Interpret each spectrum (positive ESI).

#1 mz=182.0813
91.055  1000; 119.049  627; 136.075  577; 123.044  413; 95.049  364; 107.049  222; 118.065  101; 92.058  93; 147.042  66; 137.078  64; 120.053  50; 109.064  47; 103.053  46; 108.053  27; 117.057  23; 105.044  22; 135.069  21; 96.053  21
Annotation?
C9H11NO3, seen as [M+H]+. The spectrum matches Tyrosine, C(c1ccc(O)cc1)C(N)C(=O)O (MSI level 2). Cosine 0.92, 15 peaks. Retention time: 0.3 min.
Annotated peaks: 136.075 = C8H10NO+ tyrosine immonium; 123.044 = C7H7O2+ (C2H5NO lost); 119.049 = C8H7O+ (CH5NO2 lost); 118.065 = C8H8N+ (CH2O2 + H2O lost); 109.064 = C7H9O+ (C2H3NO2 lost); 107.049 = C7H7O+ hydroxybenzyl; 103.053 = C8H7+ (CH5NO3 lost); 95.049 = C6H7O+ (C3H5NO2 lost); 91.055 = C7H7+ benzyl/tropylium

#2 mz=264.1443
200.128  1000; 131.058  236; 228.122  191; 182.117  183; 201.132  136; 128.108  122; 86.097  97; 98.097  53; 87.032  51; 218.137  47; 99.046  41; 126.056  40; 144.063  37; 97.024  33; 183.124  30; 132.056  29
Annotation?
Ion C11H22NO6+, likely [M+H]+ of C11H21NO6; structure open. Estimated probability 0.98. Retention time: 0.4 min.
Annotated peaks: 228.122 = C11H18NO4+ (2 H2O lost); 218.137 = C10H20NO4+ (CH2O2 lost); 200.128 = C10H18NO3+ (CH2O2 + H2O lost); 182.117 = C10H16NO2+ (CH6O4 lost); 128.108 = C7H14NO+ (C4H8O5 lost); 126.056 = C6H8NO2+ (C5H14O4 lost); 98.097 = C6H12N+ (C5H10O6 lost); 86.097 = C5H12N+ (C6H10O6 lost)
Candidates for C11H21NO6 [M+H]+, with the chance of each: CC(C)CC(NCC(=O)C(O)C(O)CO)C(=O)O 19%; CC(C)CC(NCC1(O)OCC(O)C1O)C(=O)O (in silico) 16%; not listed 65%

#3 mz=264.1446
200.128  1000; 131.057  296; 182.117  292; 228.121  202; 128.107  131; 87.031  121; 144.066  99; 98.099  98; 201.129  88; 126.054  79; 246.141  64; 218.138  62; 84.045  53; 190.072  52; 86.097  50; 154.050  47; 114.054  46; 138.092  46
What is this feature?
Ion C11H22NO6+, likely [M+H]+ of C11H21NO6; structure open. Class: Carboxylic acids and derivatives. Estimated probability 0.97. Retention time: 0.4 min.
Annotated peaks: 228.121 = C11H18NO4+ (2 H2O lost); 218.138 = C10H20NO4+ (CH2O2 lost); 200.128 = C10H18NO3+ (CH2O2 + H2O lost); 182.117 = C10H16NO2+ (CH6O4 lost); 138.092 = C8H12NO+ (C3H10O5 lost); 128.107 = C7H14NO+ (C4H8O5 lost); 126.054 = C6H8NO2+ (C5H14O4 lost); 114.054 = C5H8NO2+ (C6H14O4 lost); 86.097 = C5H12N+ (C6H10O6 lost); 84.045 = C4H6NO+ (C7H16O5 lost)
Candidates for C11H21NO6 [M+H]+, with the chance of each: CC(C)CC(NCC(=O)C(O)C(O)CO)C(=O)O 19%; CC(C)CC(NCC1(O)OCC(O)C1O)C(=O)O (in silico) 16%; not listed 65%

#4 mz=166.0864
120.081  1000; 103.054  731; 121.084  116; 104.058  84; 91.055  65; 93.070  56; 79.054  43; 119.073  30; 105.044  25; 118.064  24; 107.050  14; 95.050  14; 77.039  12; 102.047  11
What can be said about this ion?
[M+H]+ of Phenylalanine (C9H11NO2); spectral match. NC(Cc1ccccc1)C(=O)O Regioisomers cannot be ruled out by MS2. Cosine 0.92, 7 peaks. Retention time: 0.5 min.
Annotated peaks: 120.081 = C8H10N+ phenylalanine immonium; 118.064 = C8H8N+ (CH4O2 lost); 103.054 = C8H7+ (CH5NO2 lost); 95.050 = C6H7O+ (C3H5NO lost); 93.070 = C7H9+ (C2H3NO2 lost); 91.055 = C7H7+ benzyl/tropylium; 79.054 = C6H7+ (C3H5NO2 lost)

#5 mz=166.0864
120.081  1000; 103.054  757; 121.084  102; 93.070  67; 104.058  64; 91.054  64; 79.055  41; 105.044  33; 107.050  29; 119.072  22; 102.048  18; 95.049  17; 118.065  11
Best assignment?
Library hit: Phenylalanine; C9H11NO2; [M+H]+; NC(Cc1ccccc1)C(=O)O. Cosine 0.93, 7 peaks. Retention time: 0.5 min.
Annotated peaks: 120.081 = C8H10N+ phenylalanine immonium; 118.065 = C8H8N+ (CH4O2 lost); 107.050 = C7H7O+ (C2H5NO lost); 103.054 = C8H7+ (CH5NO2 lost); 95.049 = C6H7O+ (C3H5NO lost); 93.070 = C7H9+ (C2H3NO2 lost); 91.054 = C7H7+ benzyl/tropylium; 79.055 = C6H7+ (C3H5NO2 lost)

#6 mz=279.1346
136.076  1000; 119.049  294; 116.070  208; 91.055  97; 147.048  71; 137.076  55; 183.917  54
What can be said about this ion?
Tentative: tyrosyl-proline (C14H18N2O4, [M+H]+), NC(Cc1ccc(O)cc1)C(=O)N1CCCC1C(=O)O, or a close isomer. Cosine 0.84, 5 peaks. Retention time: 0.7 min.
Annotated peaks: 136.076 = C8H10NO+ (C6H9NO3 lost); 119.049 = C8H7O+ (C6H12N2O3 lost); 116.070 = C5H10NO2+ (C9H9NO2 lost); 91.055 = C7H7+ (C7H12N2O4 lost)

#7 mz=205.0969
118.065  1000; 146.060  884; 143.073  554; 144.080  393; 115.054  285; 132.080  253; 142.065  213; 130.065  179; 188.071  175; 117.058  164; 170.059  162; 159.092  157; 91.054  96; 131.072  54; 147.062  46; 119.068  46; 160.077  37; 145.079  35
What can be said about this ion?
[M+H]+ of Tryptophan (C11H12N2O2); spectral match. NC(Cc1c[nH]c2ccccc12)C(=O)O. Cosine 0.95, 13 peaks. Retention time: 0.9 min.
Annotated peaks: 188.071 = C11H10NO2+ (NH3 lost); 170.059 = C11H8NO+ (H2O + NH3 lost); 159.092 = C10H11N2+ tryptophan immonium; 146.060 = C9H8NO+ (C2H5NO lost); 142.065 = C10H8N+ (CH5NO2 lost); 132.080 = C9H10N+ (C2H3NO2 lost); 130.065 = C9H8N+ indolylmethyl (quinolinium); 118.065 = C8H8N+ (C3H5NO2 lost); 115.054 = C9H7+ (C2H6N2O2 lost); 91.054 = C7H7+ (C4H6N2O2 lost)

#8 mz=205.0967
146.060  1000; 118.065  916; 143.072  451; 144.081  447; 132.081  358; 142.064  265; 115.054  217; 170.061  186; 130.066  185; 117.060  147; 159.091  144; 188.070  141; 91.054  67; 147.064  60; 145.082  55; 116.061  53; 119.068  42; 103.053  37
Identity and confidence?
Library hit: Tryptophan; C11H12N2O2; [M+H]+; NC(Cc1c[nH]c2ccccc12)C(=O)O. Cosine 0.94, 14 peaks. Retention time: 0.9 min.
Annotated peaks: 188.070 = C11H10NO2+ (NH3 lost); 170.061 = C11H8NO+ (H2O + NH3 lost); 159.091 = C10H11N2+ tryptophan immonium; 146.060 = C9H8NO+ (C2H5NO lost); 142.064 = C10H8N+ (CH5NO2 lost); 132.081 = C9H10N+ (C2H3NO2 lost); 130.066 = C9H8N+ indolylmethyl (quinolinium); 118.065 = C8H8N+ (C3H5NO2 lost); 115.054 = C9H7+ (C2H6N2O2 lost); 91.054 = C7H7+ (C4H6N2O2 lost)

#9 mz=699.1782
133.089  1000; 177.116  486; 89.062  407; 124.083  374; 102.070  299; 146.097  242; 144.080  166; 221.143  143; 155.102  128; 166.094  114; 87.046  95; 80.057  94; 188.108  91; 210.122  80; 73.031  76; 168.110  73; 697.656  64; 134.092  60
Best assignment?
Formula only (level 4): C30H25F3N8O9, [M+H]+. Retention time: 4.8 min.
Annotated peaks: 102.070 = C5H9FN+

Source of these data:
Organism or sample type: Homo sapiens
MS platform: impact
Study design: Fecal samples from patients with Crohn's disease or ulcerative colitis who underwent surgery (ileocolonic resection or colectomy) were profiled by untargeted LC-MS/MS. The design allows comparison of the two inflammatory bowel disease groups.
Material: feces
Clinical group: Crohn's disease
Treatment: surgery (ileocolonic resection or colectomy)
Study: SEED Grants - IBD Fecal
Accession: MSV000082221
